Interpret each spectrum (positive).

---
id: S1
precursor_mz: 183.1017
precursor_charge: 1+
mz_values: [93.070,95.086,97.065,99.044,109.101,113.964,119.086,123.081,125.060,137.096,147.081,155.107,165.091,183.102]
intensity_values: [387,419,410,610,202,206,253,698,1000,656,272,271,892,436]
ion: ["C7H9+ loss of C3H6O3","C7H11+ loss of C3H4O3","C6H9O+ loss of C4H6O2","C5H7O2+ loss of C5H8O","C8H13+ loss of C2H2O3",null,"C9H11+ loss of CH2O2 + H2O",null,"C7H9O2+ loss of C3H6O","C9H13O+ loss of CH2O2","C10H11O+ loss of 2 H2O","C9H15O2+ loss of CO","C10H13O2+ loss of H2O","precursor"]
Annotation: Composition C10H15O3+; not identified further. (p = 1.00). RT = 1.1 min

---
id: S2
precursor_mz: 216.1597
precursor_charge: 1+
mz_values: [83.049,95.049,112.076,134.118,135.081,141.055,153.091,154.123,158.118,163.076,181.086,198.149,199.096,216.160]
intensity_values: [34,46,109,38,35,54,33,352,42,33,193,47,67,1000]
ion: ["C5H7O+ loss of C6H15NO2","C6H7O+ loss of C5H15NO2","C6H10NO+ loss of C5H12O2","C6H16NO2+ loss of C5H6O","C9H11O+ loss of C2H11NO2",null,"C9H13O2+ loss of C2H9NO","C9H16NO+ loss of C2H6O2","C8H16NO2+ loss of C3H6O",null,null,"C11H20NO2+ loss of H2O",null,"precursor"]
Annotation: Composition C11H22NO3+; not identified further. (p = 1.00). RT = 1.1 min

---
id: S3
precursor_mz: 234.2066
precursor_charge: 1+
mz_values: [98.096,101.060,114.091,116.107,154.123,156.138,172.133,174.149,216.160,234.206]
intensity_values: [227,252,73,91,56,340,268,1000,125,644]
ion: ["C6H12N+ loss of C6H16O3","C5H9O2+ loss of C7H19NO","C6H12NO+ loss of C6H16O2","C6H14NO+ loss of C6H14O2","C9H16NO+ loss of C3H12O2","C9H18NO+ loss of C3H10O2","C9H18NO2+ loss of C3H10O","C9H20NO2+ loss of C3H8O",null,"precursor"]
Annotation: Composition C12H28NO3+; not identified further. (p = 1.00). RT = 1.1 min

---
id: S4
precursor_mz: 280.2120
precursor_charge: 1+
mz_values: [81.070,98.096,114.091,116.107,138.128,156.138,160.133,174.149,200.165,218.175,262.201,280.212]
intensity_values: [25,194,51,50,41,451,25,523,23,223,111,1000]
ion: ["C6H9+ loss of C7H21NO5","C6H12N+ loss of C7H18O5","C6H12NO+ loss of C7H18O4","C6H14NO+ loss of C7H16O4","C9H16N+ loss of C4H14O5",null,"C8H18NO2+ loss of C5H12O3","C9H20NO2+ loss of C4H10O3","C11H22NO2+ loss of C2H8O3","C11H24NO3+ loss of C2H6O2","C13H28NO4+ loss of H2O","precursor"]
Annotation: Likely formula C13H29NO5 ([M+H]+, ion C13H30NO5+). (p = 0.99). RT = 1.1 min

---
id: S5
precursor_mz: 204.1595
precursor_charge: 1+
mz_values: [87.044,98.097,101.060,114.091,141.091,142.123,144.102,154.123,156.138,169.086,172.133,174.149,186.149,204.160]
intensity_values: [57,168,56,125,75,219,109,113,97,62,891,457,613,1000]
ion: ["C4H7O2+ loss of C6H15NO","C6H12N+ loss of C4H10O3","C5H9O2+ loss of C5H13NO","C6H12NO+ loss of C4H10O2","C8H13O2+ loss of C2H9NO","C8H16NO+ loss of C2H6O2","C7H14NO2+ loss of C3H8O","C9H16NO+ loss of CH6O2","C9H18NO+ loss of CH4O2",null,"C9H18NO2+ loss of CH4O","C9H20NO2+ loss of CH2O","C10H20NO2+ loss of H2O","precursor"]
Annotation: Composition C10H22NO3+; not identified further. (p = 0.99). RT = 1.1 min

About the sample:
Source given for the study: environmental samples
Acquired on: Q Exactive
Study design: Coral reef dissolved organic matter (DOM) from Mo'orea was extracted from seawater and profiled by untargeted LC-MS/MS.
Method: Q Exactive LC-MS/MS, PPL extract
Material: seawater DOM (PPL extract)
Setting: coral reef, Mo'orea
Project: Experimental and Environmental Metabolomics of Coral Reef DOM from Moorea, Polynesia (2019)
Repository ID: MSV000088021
